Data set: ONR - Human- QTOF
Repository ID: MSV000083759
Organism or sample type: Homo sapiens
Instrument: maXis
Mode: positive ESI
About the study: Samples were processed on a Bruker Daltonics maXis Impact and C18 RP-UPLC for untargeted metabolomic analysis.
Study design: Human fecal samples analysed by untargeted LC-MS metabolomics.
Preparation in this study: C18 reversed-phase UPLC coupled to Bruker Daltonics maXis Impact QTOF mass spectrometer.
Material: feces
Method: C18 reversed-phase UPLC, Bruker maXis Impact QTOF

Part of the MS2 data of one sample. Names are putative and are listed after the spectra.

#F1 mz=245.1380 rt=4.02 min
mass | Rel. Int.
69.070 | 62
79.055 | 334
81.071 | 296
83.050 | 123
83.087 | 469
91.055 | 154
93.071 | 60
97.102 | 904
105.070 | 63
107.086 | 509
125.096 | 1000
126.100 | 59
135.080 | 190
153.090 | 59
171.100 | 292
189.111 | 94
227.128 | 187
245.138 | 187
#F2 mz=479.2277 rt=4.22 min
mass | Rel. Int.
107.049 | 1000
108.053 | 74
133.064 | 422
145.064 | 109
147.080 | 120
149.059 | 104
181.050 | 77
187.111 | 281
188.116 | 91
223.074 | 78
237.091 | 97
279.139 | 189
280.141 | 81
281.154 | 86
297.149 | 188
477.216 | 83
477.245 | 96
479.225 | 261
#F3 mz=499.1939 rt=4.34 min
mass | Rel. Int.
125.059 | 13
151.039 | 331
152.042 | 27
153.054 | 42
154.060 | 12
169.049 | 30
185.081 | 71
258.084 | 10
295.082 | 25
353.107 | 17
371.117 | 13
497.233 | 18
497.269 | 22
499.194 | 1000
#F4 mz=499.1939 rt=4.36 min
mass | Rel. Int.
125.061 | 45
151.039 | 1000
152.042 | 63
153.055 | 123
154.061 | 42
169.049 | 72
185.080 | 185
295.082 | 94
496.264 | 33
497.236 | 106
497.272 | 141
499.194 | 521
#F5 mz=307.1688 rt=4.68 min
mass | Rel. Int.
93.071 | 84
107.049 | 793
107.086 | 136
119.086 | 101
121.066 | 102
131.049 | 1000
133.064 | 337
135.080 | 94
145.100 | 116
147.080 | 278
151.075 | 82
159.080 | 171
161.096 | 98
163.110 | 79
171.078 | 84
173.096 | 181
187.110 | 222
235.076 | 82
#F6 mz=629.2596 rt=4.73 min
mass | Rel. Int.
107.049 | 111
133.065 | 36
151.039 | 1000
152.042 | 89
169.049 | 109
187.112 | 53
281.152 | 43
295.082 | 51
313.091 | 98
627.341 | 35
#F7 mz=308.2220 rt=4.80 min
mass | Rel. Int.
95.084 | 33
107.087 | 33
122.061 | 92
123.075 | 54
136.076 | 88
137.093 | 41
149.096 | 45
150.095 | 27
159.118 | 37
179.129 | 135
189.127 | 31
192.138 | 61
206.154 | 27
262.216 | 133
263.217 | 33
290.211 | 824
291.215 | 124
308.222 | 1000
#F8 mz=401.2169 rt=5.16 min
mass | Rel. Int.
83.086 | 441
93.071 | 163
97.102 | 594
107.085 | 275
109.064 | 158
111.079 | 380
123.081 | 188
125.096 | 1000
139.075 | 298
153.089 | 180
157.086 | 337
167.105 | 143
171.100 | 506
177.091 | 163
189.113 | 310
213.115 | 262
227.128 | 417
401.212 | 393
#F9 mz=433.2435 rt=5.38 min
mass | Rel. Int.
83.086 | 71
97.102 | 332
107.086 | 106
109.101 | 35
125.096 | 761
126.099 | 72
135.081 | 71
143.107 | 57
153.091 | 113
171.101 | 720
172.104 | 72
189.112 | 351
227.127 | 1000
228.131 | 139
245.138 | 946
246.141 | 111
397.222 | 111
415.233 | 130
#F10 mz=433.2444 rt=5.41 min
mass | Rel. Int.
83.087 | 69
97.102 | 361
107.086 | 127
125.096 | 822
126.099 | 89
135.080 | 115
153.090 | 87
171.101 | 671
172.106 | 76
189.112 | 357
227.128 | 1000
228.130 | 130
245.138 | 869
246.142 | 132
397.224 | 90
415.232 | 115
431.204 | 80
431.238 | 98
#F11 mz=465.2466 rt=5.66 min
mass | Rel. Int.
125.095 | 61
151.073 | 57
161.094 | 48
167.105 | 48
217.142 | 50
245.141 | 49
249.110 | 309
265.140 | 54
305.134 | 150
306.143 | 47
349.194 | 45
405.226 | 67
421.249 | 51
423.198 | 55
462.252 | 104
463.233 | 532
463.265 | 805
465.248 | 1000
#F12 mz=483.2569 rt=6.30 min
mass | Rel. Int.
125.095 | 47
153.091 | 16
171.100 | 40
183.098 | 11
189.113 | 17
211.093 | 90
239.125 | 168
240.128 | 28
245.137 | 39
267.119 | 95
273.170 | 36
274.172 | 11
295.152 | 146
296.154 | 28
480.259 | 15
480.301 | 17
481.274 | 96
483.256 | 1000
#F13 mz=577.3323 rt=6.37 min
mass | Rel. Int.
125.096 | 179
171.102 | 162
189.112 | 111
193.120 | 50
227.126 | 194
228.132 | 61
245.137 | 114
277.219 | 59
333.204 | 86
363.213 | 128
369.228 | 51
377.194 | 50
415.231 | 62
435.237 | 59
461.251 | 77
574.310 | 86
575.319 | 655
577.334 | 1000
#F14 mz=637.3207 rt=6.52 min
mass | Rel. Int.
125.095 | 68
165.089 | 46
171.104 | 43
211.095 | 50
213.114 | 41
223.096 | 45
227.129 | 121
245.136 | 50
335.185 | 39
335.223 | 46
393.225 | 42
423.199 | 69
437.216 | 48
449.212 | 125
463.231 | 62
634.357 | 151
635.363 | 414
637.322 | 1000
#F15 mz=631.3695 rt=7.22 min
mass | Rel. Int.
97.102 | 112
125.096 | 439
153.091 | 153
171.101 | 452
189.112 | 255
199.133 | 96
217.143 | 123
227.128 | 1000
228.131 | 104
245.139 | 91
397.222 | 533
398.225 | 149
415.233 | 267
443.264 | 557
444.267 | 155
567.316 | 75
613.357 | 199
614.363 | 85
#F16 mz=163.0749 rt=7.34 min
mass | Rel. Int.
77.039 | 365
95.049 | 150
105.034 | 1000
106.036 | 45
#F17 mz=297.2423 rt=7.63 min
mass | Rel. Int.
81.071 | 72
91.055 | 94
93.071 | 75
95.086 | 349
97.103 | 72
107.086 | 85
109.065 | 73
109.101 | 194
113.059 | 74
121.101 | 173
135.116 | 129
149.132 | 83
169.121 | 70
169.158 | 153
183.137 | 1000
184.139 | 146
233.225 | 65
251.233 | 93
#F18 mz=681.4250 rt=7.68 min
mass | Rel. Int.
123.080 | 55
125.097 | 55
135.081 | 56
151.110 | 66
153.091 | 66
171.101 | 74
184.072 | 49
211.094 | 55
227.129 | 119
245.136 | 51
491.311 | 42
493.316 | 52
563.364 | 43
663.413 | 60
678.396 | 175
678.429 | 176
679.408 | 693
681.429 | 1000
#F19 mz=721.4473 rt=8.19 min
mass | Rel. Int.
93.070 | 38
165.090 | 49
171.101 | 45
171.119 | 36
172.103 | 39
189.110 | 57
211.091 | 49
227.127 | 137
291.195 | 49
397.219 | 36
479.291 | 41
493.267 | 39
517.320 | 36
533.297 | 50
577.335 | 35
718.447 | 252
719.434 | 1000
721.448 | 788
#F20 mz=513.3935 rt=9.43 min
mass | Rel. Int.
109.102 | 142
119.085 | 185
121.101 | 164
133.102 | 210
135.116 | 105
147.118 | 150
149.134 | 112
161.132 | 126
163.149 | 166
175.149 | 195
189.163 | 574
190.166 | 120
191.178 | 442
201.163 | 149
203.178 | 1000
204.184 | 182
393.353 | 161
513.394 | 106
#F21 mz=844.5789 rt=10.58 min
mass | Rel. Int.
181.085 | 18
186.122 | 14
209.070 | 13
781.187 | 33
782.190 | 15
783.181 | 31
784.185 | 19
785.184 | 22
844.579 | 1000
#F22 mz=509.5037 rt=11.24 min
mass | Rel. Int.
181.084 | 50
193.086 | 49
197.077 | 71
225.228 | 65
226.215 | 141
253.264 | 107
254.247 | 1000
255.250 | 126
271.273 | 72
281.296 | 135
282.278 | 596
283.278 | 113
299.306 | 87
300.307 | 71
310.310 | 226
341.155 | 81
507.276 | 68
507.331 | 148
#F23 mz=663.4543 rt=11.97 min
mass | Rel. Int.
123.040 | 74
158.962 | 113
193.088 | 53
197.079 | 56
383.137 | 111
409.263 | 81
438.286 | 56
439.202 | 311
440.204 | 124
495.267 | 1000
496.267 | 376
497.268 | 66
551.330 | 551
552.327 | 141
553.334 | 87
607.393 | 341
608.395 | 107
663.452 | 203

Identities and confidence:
F1 (245.1380): The ion is C12H21O5+.
Annotated peaks: 245.138: precursor; 227.128: C12H19O4+; 189.111: C9H17O4+; 171.100: C9H15O3+; 153.090: C9H13O2+; 135.080: C9H11O+; 107.086: C8H11+; 105.070: C8H9+; 97.102: C7H13+; 93.071: C7H9+; 91.055: C7H7+; 83.087: C6H11+; 83.050: C5H7O+; 81.071: C6H9+; 79.055: C6H7+; 69.070: C5H9+
F2 (479.2277): C25H35O9+; most likely C25H34O9 as [M+H]+. No structure assigned.
Ranked candidates for C25H34O9 [M+H]+: OCC1OC(OC(CCc2ccc(O)cc2)CC(O)CCc2ccc(O)cc2)C(O)C(O)C1O 0.09; OCC1OC(OC(CCCCc2ccc(O)c(O)c2)CCc2ccc(O)cc2)C(O)C(O)C1O 0.04; none of these 0.87
Annotated peaks: 479.225: precursor; 297.149: C19H21O3+; 281.154: C19H21O2+; 237.091: C16H13O2+; 223.074: C15H11O2+; 187.111: C13H15O+; 181.050: C9H9O4+; 149.059: C9H9O2+; 147.080: C10H11O+; 145.064: C10H9O+; 133.064: C9H9O+; 107.049: C7H7O+
F3 (499.1939): C25H32NaO9+; most likely C25H32O9 as [M+Na]+. No structure assigned. This ion alone may not settle the call.
Annotated peaks: 499.194: precursor; 295.082: C14H15O7+; 185.081: C9H13O4+; 169.049: C8H9O4+; 153.054: C8H9O3+; 151.039: C8H7O3+
F4 (499.1939): C25H32NaO9+; most likely C25H32O9 as [M+Na]+. No structure assigned. This ion alone may not settle the call.
Annotated peaks: 499.194: precursor; 295.082: C14H15O7+; 185.080: C9H13O4+; 169.049: C8H9O4+; 153.055: C8H9O3+; 151.039: C8H7O3+; 125.061: C7H9O2+
F5 (307.1688): The ion is C21H23O2+.
Annotated peaks: 235.076: C16H11O2+; 173.096: C12H13O+; 161.096: C11H13O+; 159.080: C11H11O+; 151.075: C9H11O2+; 147.080: C10H11O+; 145.100: C11H13+; 135.080: C9H11O+; 133.064: C9H9O+; 131.049: C9H7O+; 121.066: C8H9O+; 119.086: C9H11+; 107.086: C8H11+; 107.049: C7H7O+; 93.071: C7H9+
F6 (629.2596): C33H41O12+; most likely C33H40O12 as [M+H]+. No structure assigned.
Ranked candidates for C33H40O12 [M+H]+: COc1cc(C(=O)OCC2OC(OC(CCc3ccc(O)cc3)CC(O)CCc3ccc(O)cc3)C(O)C(O)C2O)ccc1O (in silico) 0.19; none of these 0.81
Annotated peaks: 313.091: C14H17O8+; 295.082: C14H15O7+; 281.152: C19H21O2+; 187.112: C13H15O+; 169.049: C8H9O4+; 151.039: C8H7O3+; 107.049: C7H7O+
F7 (308.2220): C18H30NO3+; most likely C18H29NO3 as [M+H]+. No structure assigned.
Annotated peaks: 308.222: precursor; 290.211: C18H28NO2+; 262.216: C17H28NO+; 192.138: C12H18NO+; 179.129: C11H17NO+•; 159.118: C12H15+; 149.096: C10H13O+; 136.076: C8H10NO+; 122.061: C7H8NO+
F8 (401.2169): The ion is C20H33O8+.
Annotated peaks: 401.212: precursor; 227.128: C12H19O4+; 189.113: C9H17O4+; 177.091: C11H13O2+; 157.086: C8H13O3+; 139.075: C8H11O2+; 123.081: C8H11O+; 109.064: C7H9O+; 107.085: C8H11+; 97.102: C7H13+; 83.086: C6H11+
F9 (433.2435): Best ion formula, uncertain: C21H37O9+.
Annotated peaks: 415.233: C21H35O8+; 397.222: C21H33O7+; 245.138: C12H21O5+; 227.127: C12H19O4+; 189.112: C9H17O4+; 171.101: C9H15O3+; 153.091: C9H13O2+; 143.107: C8H15O2+; 135.081: C9H11O+; 107.086: C8H11+; 97.102: C7H13+; 83.086: C6H11+
F10 (433.2444): Best ion formula, uncertain: C21H37O9+.
Annotated peaks: 415.232: C21H35O8+; 397.224: C21H33O7+; 245.138: C12H21O5+; 227.128: C12H19O4+; 189.112: C9H17O4+; 171.101: C9H15O3+; 135.080: C9H11O+; 107.086: C8H11+; 97.102: C7H13+; 83.087: C6H11+
F11 (465.2466): Unknown.
F12 (483.2569): C23H40NaO9+; most likely C23H40O9 as [M+Na]+. No structure assigned.
Annotated peaks: 483.256: precursor; 273.170: C14H25O5+; 267.119: C12H20NaO5+; 239.125: C11H20NaO4+; 211.093: C9H16NaO4+; 189.113: C9H17O4+; 183.098: C8H16NaO3+; 153.091: C9H13O2+
F13 (577.3323): Unassigned.
F14 (637.3207): No annotation.
F15 (631.3695): C32H55O12+; most likely C32H54O12 as [M+H]+. No structure assigned.
Ranked candidates for C32H54O12 [M+H]+: CCOC(=O)CCCCCCCC(=O)OCC(COC(=O)CCCCCCCC(=O)O)OC(=O)CCCCCCCC(=O)O (in silico) 0.07; CCOC(=O)CCCCCCCC(=O)OC(COC(=O)CCCCCCCC(=O)O)COC(=O)CCCCCCCC(=O)O (in silico) 0.03; none of these 0.90
Annotated peaks: 613.357: C32H53O11+; 567.316: C30H47O10+; 443.264: C23H39O8+; 415.233: C21H35O8+; 397.222: C21H33O7+; 245.139: C12H21O5+; 227.128: C12H19O4+; 217.143: C11H21O4+; 199.133: C11H19O3+; 189.112: C9H17O4+; 171.101: C9H15O3+; 153.091: C9H13O2+; 97.102: C7H13+
F16 (163.0749): The ion is C10H11O2+.
Ranked candidates: Benzoylacetone, CC(=O)CC(=O)c1ccccc1 as [M+H]+ 0.30; 2-hydroxypropyl benzoate, CC(O)COC(=O)c1ccccc1 as [M+H-H2O]+ 0.05; Allyl benzoate, C=CCOC(=O)c1ccccc1 as [M+H]+ 0.04; none of these 0.61
Annotated peaks: 105.034: C7H5O+; 95.049: C6H7O+; 77.039: C6H5+
F17 (297.2423): The ion is C18H33O3+.
Annotated peaks: 233.225: C17H29+; 183.137: C11H19O2+; 169.158: C11H21O+; 169.121: C10H17O2+; 149.132: C11H17+; 135.116: C10H15+; 121.101: C9H13+; 113.059: C6H9O2+; 109.101: C8H13+; 109.065: C7H9O+; 107.086: C8H11+; 95.086: C7H11+; 93.071: C7H9+; 91.055: C7H7+
F18 (681.4250): Formula only (level 4): C36H53FN8O4, [M+H]+.
Annotated peaks: 681.429: precursor; 663.413: C36H52FN8O3+
F19 (721.4473): Not annotated.
F20 (513.3935): The ion is C33H53O4+.
Annotated peaks: 513.394: precursor; 393.353: C29H45+; 203.178: C15H23+; 201.163: C15H21+; 189.163: C14H21+; 175.149: C13H19+; 163.149: C12H19+; 161.132: C12H17+; 147.118: C11H15+; 135.116: C10H15+; 133.102: C10H13+; 121.101: C9H13+; 119.085: C9H11+; 109.102: C8H13+
F21 (844.5789): Unknown.
F22 (509.5037): C32H65N2O2+; most likely C32H64N2O2 as [M+H]+. No structure assigned. Class: Fatty Acyls.
Ranked candidates for C32H64N2O2 [M+H]+: N-[2-(tetradecanoylamino)ethyl]hexadecanamide, CCCCCCCCCCCCCCCC(=O)NCCNC(=O)CCCCCCCCCCCCC 0.50; none of these 0.50
Annotated peaks: 310.310: C20H40NO+; 299.306: C18H39N2O+; 282.278: C18H36NO+; 281.296: C18H37N2+; 271.273: C16H35N2O+; 254.247: C16H32NO+; 253.264: C16H33N2+; 226.215: C14H28NO+
F23 (663.4543): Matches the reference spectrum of Tris(2,4-di-tert-butylphenyl)phosphate. Formula C42H63O4P, ion [M+H]+, structure c1(OP(=O)(Oc2ccc(C(C)(C)C)cc2C(C)(C)C)Oc2ccc(C(C)(C)C)cc2C(C)(C)C)ccc(C(C)(C)C)cc1C(C)(C)C.
Annotated peaks: 663.452: precursor; 607.393: C38H56O4P+; 551.330: C34H48O4P+; 495.267: C30H40O4P+; 439.202: C26H32O4P+
